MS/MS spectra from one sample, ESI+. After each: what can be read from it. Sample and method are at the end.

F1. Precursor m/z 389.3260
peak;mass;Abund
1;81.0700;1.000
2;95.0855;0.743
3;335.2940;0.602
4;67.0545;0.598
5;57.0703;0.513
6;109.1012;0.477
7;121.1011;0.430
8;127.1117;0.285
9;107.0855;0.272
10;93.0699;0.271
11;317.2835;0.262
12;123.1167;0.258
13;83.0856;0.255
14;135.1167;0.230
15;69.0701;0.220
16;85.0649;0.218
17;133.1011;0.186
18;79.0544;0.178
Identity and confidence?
Ion C22H45O5+, likely [M+H]+ of C22H44O5; structure open. Retention 221 s.
Peak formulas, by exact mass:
57.0703 C4H9+
67.0545 C5H7+
69.0701 C5H9+
79.0544 C6H7+
81.0700 C6H9+
83.0856 C6H11+
85.0649 C5H9O+
93.0699 C7H9+
95.0855 C7H11+
107.0855 C8H11+
109.1012 C8H13+
121.1011 C9H13+
123.1167 C9H15+
127.1117 C8H15O+
133.1011 C10H13+
135.1167 C10H15+
317.2835 C22H37O+ (loss of H8O4)
335.2940 C22H39O2+ (loss of 3 H2O)

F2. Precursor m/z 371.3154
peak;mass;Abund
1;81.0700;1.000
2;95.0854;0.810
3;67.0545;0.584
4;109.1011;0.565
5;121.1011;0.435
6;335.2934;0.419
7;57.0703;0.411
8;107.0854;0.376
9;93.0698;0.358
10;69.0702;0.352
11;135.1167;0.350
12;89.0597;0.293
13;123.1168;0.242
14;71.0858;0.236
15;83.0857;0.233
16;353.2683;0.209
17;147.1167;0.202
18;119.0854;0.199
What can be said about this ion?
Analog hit: FA 18:1;O2 | [M+H]+ | delta +56.0626 | +C4H8. That gives C22H42O4 ([M+H]+). Likely change: C4H8 more (longer chain). The scaffold is a hypothesis. Retention 221 s.
Peak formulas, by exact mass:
57.0703 C4H9+
67.0545 C5H7+
69.0702 C5H9+
71.0858 C5H11+
81.0700 C6H9+
83.0857 C6H11+
93.0698 C7H9+
95.0854 C7H11+
107.0854 C8H11+
109.1011 C8H13+
119.0854 C9H11+
121.1011 C9H13+
123.1168 C9H15+
135.1167 C10H15+
147.1167 C11H15+
335.2934 C22H39O2+ (loss of 2 H2O)

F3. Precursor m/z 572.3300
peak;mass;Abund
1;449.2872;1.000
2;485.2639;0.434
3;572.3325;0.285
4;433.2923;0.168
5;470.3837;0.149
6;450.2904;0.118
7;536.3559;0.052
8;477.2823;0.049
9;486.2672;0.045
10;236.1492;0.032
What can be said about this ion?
No annotation. Retention 222 s.

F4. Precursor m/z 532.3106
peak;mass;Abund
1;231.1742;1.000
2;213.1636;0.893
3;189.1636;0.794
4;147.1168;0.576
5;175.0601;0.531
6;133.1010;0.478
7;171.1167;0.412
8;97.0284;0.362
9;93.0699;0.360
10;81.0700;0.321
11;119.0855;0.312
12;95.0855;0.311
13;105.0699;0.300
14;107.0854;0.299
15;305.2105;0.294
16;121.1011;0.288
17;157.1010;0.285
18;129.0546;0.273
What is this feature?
Ion C26H46NO10+, likely [M+NH4]+ of C26H42O10; structure open. Retention 222 s.
Peak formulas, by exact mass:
81.0700 C6H9+
93.0699 C7H9+
95.0855 C7H11+
97.0284 C5H5O2+
105.0699 C8H9+
107.0854 C8H11+
119.0855 C9H11+
121.1011 C9H13+
129.0546 C6H9O3+
133.1010 C10H13+
147.1168 C11H15+
157.1010 C12H13+
171.1167 C13H15+
175.0601 C7H11O5+
189.1636 C14H21+
213.1636 C16H21+
231.1742 C16H23O+
305.2105 C19H29O3+

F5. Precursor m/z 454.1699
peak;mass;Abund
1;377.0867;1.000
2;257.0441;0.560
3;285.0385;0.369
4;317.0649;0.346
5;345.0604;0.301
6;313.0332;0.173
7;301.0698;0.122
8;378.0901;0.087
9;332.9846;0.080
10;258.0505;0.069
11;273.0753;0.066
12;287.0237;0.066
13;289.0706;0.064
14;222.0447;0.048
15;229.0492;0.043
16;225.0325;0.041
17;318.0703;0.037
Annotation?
No annotation. Retention 224 s.

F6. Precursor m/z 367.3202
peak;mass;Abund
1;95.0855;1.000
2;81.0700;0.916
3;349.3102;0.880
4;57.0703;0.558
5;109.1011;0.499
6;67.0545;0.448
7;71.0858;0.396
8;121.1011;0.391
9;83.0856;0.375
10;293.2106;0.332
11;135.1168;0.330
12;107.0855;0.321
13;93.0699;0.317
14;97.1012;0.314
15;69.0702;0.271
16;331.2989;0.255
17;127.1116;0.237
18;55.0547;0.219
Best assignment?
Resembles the [M+H]+ spectrum of FA 22:1 (m/z 339.3258); the precursor differs by +CO. Formula C23H42O3, [M+H]+. The link is tentative. Retention 224 s.
Peak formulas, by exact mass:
55.0547 C4H7+
57.0703 C4H9+
67.0545 C5H7+
69.0702 C5H9+
71.0858 C5H11+
81.0700 C6H9+
83.0856 C6H11+
93.0699 C7H9+
95.0855 C7H11+
97.1012 C7H13+
107.0855 C8H11+
109.1011 C8H13+
121.1011 C9H13+
127.1116 C8H15O+
135.1168 C10H15+
331.2989 C23H39O+ (loss of 2 H2O)
349.3102 C23H41O2+ (loss of H2O)

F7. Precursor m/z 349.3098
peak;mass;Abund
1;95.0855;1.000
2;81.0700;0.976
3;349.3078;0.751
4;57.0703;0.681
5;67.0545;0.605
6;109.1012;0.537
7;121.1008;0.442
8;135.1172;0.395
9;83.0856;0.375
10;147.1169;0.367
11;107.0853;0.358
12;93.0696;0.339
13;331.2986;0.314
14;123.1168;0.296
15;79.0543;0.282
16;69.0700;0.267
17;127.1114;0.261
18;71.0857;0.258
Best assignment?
Ion formula C23H41O2+; adduct and structure open. Co-elutes with F6, which gives this ion as a fragment: possibly formed in the source. Retention 225 s.
Peak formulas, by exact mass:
57.0703 C4H9+
67.0545 C5H7+
69.0700 C5H9+
71.0857 C5H11+
79.0543 C6H7+
81.0700 C6H9+
83.0856 C6H11+
93.0696 C7H9+
95.0855 C7H11+
107.0853 C8H11+
109.1012 C8H13+
121.1008 C9H13+
123.1168 C9H15+
127.1114 C8H15O+
135.1172 C10H15+
147.1169 C11H15+
331.2986 C23H39O+ (loss of H2O)
349.3078 precursor

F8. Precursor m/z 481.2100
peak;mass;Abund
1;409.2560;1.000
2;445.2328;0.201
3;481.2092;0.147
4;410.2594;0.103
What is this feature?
No annotation. Retention 226 s.

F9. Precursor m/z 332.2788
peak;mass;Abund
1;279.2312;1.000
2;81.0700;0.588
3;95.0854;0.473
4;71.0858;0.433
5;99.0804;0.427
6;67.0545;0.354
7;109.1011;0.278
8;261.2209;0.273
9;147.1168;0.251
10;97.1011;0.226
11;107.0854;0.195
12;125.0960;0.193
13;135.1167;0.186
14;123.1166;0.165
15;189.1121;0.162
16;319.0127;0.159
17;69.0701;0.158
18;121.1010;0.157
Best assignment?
Ion C18H38NO4+, likely [M+NH4]+ of C18H34O4; structure open. Retention 226 s.
Peak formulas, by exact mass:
67.0545 C5H7+
69.0701 C5H9+
71.0858 C5H11+
81.0700 C6H9+
95.0854 C7H11+
97.1011 C7H13+
99.0804 C6H11O+
107.0854 C8H11+
109.1011 C8H13+
121.1010 C9H13+
123.1166 C9H15+
125.0960 C8H13O+
135.1167 C10H15+
147.1168 C11H15+
189.1121 C9H17O4+
261.2209 C18H29O+ (loss of H9NO3)
279.2312 C18H31O2+ (loss of 2 H2O + NH3)

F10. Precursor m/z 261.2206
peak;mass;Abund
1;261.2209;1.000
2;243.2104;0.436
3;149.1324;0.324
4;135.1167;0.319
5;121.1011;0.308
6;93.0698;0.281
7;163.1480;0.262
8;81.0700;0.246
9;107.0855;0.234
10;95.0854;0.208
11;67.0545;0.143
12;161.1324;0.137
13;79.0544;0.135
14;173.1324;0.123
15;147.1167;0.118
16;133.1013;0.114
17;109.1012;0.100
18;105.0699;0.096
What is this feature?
Ion formula C18H29O+; adduct and structure open. Class: Fatty Acyls. Possibly an in-source product of F9. Retention 228 s.
Peak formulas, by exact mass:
67.0545 C5H7+
79.0544 C6H7+
81.0700 C6H9+
93.0698 C7H9+
95.0854 C7H11+
105.0699 C8H9+
107.0855 C8H11+
109.1012 C8H13+
121.1011 C9H13+
133.1013 C10H13+
135.1167 C10H15+
147.1167 C11H15+
149.1324 C11H17+
161.1324 C12H17+
163.1480 C12H19+ (loss of C6H10O)
173.1324 C13H17+ (loss of C5H12O)
243.2104 C18H27+ (loss of H2O)
261.2209 precursor

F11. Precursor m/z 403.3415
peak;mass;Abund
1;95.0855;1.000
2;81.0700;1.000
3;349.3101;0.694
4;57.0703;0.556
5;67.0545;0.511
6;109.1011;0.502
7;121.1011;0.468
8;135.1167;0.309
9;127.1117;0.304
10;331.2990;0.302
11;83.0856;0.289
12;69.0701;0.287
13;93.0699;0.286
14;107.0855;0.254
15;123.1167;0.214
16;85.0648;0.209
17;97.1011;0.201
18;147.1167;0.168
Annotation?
Ion C23H47O5+, likely [M+H]+ of C23H46O5; structure open. Retention 230 s.
Peak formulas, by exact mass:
57.0703 C4H9+
67.0545 C5H7+
69.0701 C5H9+
81.0700 C6H9+
83.0856 C6H11+
85.0648 C5H9O+
93.0699 C7H9+
95.0855 C7H11+
97.1011 C7H13+
107.0855 C8H11+
109.1011 C8H13+
121.1011 C9H13+
123.1167 C9H15+
127.1117 C8H15O+
135.1167 C10H15+
147.1167 C11H15+
331.2990 C23H39O+ (loss of H8O4)
349.3101 C23H41O2+ (loss of 3 H2O)

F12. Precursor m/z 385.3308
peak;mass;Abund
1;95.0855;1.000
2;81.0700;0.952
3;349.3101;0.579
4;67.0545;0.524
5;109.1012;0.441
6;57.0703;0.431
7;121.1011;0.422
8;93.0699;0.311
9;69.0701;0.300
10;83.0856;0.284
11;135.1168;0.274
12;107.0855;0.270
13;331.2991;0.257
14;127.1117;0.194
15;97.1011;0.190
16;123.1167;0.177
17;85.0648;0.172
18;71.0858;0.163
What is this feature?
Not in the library, but it fragments like MG 24:1 offset by -56.0626 = -C4H8. Formula C23H44O4, [M+H]+. Suggests C4H8 fewer (shorter chain). Treat the relationship as a lead only. Retention 231 s.
Peak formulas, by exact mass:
57.0703 C4H9+
67.0545 C5H7+
69.0701 C5H9+
71.0858 C5H11+
81.0700 C6H9+
83.0856 C6H11+
85.0648 C5H9O+
93.0699 C7H9+
95.0855 C7H11+
97.1011 C7H13+
107.0855 C8H11+
109.1012 C8H13+
121.1011 C9H13+
123.1167 C9H15+
135.1168 C10H15+

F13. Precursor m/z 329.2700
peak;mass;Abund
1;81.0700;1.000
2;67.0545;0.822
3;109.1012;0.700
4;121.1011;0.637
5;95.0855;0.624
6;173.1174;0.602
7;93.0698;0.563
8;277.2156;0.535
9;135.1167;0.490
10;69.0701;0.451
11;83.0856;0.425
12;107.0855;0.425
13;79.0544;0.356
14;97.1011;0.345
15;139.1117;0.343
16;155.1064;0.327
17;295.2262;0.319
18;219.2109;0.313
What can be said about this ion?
Ion formula C19H37O4+; adduct and structure open. Retention 233 s.
Peak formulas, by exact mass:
67.0545 C5H7+
69.0701 C5H9+
79.0544 C6H7+
81.0700 C6H9+
83.0856 C6H11+
93.0698 C7H9+
95.0855 C7H11+
97.1011 C7H13+
107.0855 C8H11+
109.1012 C8H13+
121.1011 C9H13+
135.1167 C10H15+
139.1117 C9H15O+
155.1064 C9H15O2+
173.1174 C9H17O3+
219.2109 C16H27+
277.2156 C18H29O2+ (loss of CH8O2)
295.2262 C18H31O3+ (loss of CH6O)

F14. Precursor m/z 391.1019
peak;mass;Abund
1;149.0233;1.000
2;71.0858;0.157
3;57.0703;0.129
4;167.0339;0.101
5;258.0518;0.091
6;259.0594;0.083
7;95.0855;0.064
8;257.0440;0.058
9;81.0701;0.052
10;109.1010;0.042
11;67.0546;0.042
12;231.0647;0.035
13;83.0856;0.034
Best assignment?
Best ion formula, uncertain: C19H19O9+. Retention 236 s.
Peak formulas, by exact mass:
57.0703 C4H9+
67.0546 C5H7+
71.0858 C5H11+
81.0701 C6H9+
95.0855 C7H11+
109.1010 C8H13+
149.0233 C8H5O3+
167.0339 C8H7O4+
257.0440 C14H9O5+
259.0594 C14H11O5+

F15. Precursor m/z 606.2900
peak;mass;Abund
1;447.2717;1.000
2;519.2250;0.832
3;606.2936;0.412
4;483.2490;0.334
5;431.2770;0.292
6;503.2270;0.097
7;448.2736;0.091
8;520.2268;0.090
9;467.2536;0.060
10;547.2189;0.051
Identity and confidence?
No annotation. Retention 238 s.

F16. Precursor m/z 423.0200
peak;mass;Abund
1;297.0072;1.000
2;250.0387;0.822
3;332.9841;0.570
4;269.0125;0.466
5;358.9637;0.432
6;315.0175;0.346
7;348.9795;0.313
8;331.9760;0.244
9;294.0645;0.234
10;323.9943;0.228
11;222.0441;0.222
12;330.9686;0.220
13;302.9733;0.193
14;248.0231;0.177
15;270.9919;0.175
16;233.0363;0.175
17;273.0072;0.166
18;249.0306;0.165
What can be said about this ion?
No confident match or formula. Retention 239 s.

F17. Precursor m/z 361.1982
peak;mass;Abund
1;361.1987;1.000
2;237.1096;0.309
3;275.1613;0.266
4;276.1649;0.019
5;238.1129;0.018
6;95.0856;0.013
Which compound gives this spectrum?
Ion C19H30NaO5+, likely [M+Na]+ of C19H30O5; structure open. Retention 240 s.
Peak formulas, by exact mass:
95.0856 C7H11+
237.1096 C11H18NaO4+
275.1613 C15H24NaO3+ (loss of C4H6O2)
361.1987 precursor

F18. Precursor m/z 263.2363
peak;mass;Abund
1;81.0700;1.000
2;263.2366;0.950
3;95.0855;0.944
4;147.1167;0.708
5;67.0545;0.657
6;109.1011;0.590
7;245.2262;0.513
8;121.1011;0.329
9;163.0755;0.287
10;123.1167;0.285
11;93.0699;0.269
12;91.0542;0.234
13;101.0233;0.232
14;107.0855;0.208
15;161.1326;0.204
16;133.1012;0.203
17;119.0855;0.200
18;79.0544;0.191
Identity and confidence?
Ion formula C18H31O+; adduct and structure open. Retention 241 s.
Peak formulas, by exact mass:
67.0545 C5H7+
79.0544 C6H7+
81.0700 C6H9+
91.0542 C7H7+
93.0699 C7H9+
95.0855 C7H11+
107.0855 C8H11+
109.1011 C8H13+
119.0855 C9H11+
121.1011 C9H13+
123.1167 C9H15+
133.1012 C10H13+
147.1167 C11H15+
161.1326 C12H17+
245.2262 C18H29+ (loss of H2O)
263.2366 precursor

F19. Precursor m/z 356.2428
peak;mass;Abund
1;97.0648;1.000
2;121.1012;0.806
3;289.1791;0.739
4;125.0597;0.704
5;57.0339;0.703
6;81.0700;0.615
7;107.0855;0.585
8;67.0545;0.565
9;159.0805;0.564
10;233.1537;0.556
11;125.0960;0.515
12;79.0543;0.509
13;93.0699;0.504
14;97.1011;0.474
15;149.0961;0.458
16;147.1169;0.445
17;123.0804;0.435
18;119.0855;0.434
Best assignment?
Ion C19H34NO5+, likely [M+NH4]+ of C19H30O5; structure open. Retention 243 s.
Peak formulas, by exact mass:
57.0339 C3H5O+
67.0545 C5H7+
79.0543 C6H7+
81.0700 C6H9+
93.0699 C7H9+
97.0648 C6H9O+
97.1011 C7H13+
107.0855 C8H11+
119.0855 C9H11+
121.1012 C9H13+
123.0804 C8H11O+
125.0597 C7H9O2+
125.0960 C8H13O+
147.1169 C11H15+
149.0961 C10H13O+
159.0805 C11H11O+
289.1791 C18H25O3+ (loss of CH9NO2)

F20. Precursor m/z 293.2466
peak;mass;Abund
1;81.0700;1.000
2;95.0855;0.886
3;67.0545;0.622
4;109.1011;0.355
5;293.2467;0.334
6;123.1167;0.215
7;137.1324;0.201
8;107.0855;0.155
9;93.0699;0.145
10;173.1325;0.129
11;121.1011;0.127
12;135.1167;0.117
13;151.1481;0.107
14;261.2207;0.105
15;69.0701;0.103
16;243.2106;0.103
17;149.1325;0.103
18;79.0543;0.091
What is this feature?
Ion formula C19H33O2+; adduct and structure open. Class: Fatty Acyls. Retention 243 s.
Peak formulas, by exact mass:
67.0545 C5H7+
69.0701 C5H9+
79.0543 C6H7+
81.0700 C6H9+
93.0699 C7H9+
95.0855 C7H11+
107.0855 C8H11+
109.1011 C8H13+
121.1011 C9H13+
123.1167 C9H15+
135.1167 C10H15+
137.1324 C10H17+
149.1325 C11H17+
151.1481 C11H19+
243.2106 C18H27+ (loss of CH6O2)
261.2207 C18H29O+ (loss of CH4O)
293.2467 precursor

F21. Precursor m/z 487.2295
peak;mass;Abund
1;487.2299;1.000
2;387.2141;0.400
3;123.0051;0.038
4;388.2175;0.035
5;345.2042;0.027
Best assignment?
Ion C25H36NaO8+, likely [M+Na]+ of C25H36O8; structure open. Retention 244 s.
Peak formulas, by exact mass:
123.0051 C4H4NaO3+
387.2141 C21H32NaO5+
487.2299 precursor

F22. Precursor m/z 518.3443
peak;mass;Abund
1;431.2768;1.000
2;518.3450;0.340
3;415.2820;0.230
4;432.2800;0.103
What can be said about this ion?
Unassigned. Retention 246 s.

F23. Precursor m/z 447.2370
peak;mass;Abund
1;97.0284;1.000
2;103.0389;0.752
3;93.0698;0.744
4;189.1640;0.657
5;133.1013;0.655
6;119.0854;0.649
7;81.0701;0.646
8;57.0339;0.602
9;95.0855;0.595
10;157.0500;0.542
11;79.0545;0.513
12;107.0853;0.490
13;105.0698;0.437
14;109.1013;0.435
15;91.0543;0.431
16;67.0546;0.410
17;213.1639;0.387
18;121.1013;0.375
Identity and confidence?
Ion formula C25H35O7+; adduct and structure open. Retention 246 s.
Peak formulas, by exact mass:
57.0339 C3H5O+
67.0546 C5H7+
79.0545 C6H7+
81.0701 C6H9+
91.0543 C7H7+
93.0698 C7H9+
95.0855 C7H11+
97.0284 C5H5O2+
103.0389 C4H7O3+
105.0698 C8H9+
107.0853 C8H11+
109.1013 C8H13+
119.0854 C9H11+
121.1013 C9H13+
133.1013 C10H13+
157.0500 C7H9O4+
189.1640 C14H21+
213.1639 C16H21+

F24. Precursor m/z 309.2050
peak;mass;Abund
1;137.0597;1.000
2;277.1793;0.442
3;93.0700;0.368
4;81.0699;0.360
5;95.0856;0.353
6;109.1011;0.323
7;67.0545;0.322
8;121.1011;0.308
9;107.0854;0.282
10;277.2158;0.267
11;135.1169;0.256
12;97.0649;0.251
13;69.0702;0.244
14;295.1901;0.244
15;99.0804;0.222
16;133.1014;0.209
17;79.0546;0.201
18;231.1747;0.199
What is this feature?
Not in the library, but it fragments like FA 18:3;O offset by +13.9793 = +O -H2. Likely C18H28O4, observed as [M+H]+. The formula is firmer than the structure. Retention 248 s.
Peak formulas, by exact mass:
67.0545 C5H7+
69.0702 C5H9+
79.0546 C6H7+
81.0699 C6H9+
93.0700 C7H9+
95.0856 C7H11+
97.0649 C6H9O+
99.0804 C6H11O+
107.0854 C8H11+
109.1011 C8H13+
121.1011 C9H13+
133.1014 C10H13+
135.1169 C10H15+
137.0597 C8H9O2+

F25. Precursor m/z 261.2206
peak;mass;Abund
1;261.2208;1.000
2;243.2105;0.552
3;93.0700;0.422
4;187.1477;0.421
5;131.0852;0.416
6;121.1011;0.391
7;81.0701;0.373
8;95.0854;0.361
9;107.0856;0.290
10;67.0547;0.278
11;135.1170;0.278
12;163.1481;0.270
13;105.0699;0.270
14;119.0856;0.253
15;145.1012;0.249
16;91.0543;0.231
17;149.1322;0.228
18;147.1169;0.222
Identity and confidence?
Ion formula C18H29O+; adduct and structure open. Class: Fatty Acyls. Retention 248 s.
Peak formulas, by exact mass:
67.0547 C5H7+
81.0701 C6H9+
91.0543 C7H7+
93.0700 C7H9+
95.0854 C7H11+
105.0699 C8H9+
107.0856 C8H11+
119.0856 C9H11+
121.1011 C9H13+
131.0852 C10H11+
135.1170 C10H15+
145.1012 C11H13+
147.1169 C11H15+
149.1322 C11H17+
163.1481 C12H19+ (loss of C6H10O)
187.1477 C14H19+ (loss of C4H10O)
243.2105 C18H27+ (loss of H2O)
261.2208 precursor

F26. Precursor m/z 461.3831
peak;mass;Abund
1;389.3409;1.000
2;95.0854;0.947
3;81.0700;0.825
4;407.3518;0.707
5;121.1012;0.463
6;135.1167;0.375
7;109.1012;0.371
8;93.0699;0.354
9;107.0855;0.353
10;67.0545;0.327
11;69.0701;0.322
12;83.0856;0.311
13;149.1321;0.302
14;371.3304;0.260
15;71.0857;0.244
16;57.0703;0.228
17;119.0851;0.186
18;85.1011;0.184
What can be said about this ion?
Ion C26H53O6+, likely [M+H]+ of C26H52O6; structure open. Retention 250 s.
Structure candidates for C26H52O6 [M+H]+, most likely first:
CCCCCCCCCC(O)C(O)CCC(O)C(O)CCCCCCCCCCC(=O)O (in silico) 0.09
2,16,17,21-tetrahydroxyhexacosanoic acid, CCCCCC(O)CCCC(O)C(O)CCCCCCCCCCCCCC(O)C(=O)O 0.05
not listed 0.86
Peak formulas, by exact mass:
57.0703 C4H9+
67.0545 C5H7+
69.0701 C5H9+
71.0857 C5H11+
81.0700 C6H9+
83.0856 C6H11+
85.1011 C6H13+
93.0699 C7H9+
95.0854 C7H11+
107.0855 C8H11+
109.1012 C8H13+
119.0851 C9H11+
121.1012 C9H13+
135.1167 C10H15+
149.1321 C11H17+
371.3304 C26H43O+ (loss of H10O5)
389.3409 C26H45O2+ (loss of H8O4)
407.3518 C26H47O3+ (loss of 3 H2O)

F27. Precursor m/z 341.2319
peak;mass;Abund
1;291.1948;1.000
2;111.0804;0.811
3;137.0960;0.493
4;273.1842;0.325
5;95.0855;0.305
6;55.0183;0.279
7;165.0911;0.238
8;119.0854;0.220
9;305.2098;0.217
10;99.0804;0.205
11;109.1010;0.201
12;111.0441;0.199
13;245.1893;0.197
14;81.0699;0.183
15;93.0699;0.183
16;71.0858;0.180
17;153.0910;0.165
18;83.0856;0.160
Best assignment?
Ion formula C19H33O5+; adduct and structure open. Retention 251 s.
Peak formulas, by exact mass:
55.0183 C3H3O+
71.0858 C5H11+
81.0699 C6H9+
83.0856 C6H11+
93.0699 C7H9+
95.0855 C7H11+
99.0804 C6H11O+
109.1010 C8H13+
111.0441 C6H7O2+
111.0804 C7H11O+
119.0854 C9H11+
137.0960 C9H13O+
153.0910 C9H13O2+
165.0911 C10H13O2+
245.1893 C17H25O+ (loss of C2H8O4)
273.1842 C18H25O2+ (loss of CH8O3)
291.1948 C18H27O3+ (loss of CH6O2)
305.2098 C19H29O3+ (loss of 2 H2O)

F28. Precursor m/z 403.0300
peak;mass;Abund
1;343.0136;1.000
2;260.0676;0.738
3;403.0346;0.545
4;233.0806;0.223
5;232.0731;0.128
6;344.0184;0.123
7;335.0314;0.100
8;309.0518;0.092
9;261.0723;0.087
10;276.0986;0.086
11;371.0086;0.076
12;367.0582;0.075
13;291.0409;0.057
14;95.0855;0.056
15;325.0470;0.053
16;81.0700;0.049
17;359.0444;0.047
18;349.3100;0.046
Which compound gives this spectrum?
Unknown. Retention 251 s.

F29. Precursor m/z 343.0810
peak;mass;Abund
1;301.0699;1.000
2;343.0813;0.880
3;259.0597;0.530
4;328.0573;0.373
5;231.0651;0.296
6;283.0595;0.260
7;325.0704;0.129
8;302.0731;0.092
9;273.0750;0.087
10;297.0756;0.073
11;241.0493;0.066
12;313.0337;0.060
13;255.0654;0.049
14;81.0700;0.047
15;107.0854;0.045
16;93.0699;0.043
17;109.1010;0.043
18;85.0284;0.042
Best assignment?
Ion formula C18H15O7+; adduct and structure open. Retention 254 s.
Peak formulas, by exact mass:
81.0700 C6H9+
85.0284 C4H5O2+
93.0699 C7H9+
231.0651 C13H11O4+
241.0493 C14H9O4+
255.0654 C15H11O4+ (loss of C3H4O3)
259.0597 C14H11O5+ (loss of C4H4O2)
273.0750 C15H13O5+ (loss of C3H2O2)
283.0595 C16H11O5+ (loss of C2H4O2)
297.0756 C17H13O5+ (loss of CH2O2)
301.0699 C16H13O6+ (loss of C2H2O)
313.0337 C16H9O7+ (loss of C2H6)
325.0704 C18H13O6+ (loss of H2O)
328.0573 C17H12O7+•
343.0813 precursor

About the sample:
Source given for the study: environmental samples
Mass spectrometer: Q Exactive
Preparation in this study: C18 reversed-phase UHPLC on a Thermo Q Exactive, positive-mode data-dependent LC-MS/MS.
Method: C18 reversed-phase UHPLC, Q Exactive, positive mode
Dataset: EMP 500 Metabolomics
Repository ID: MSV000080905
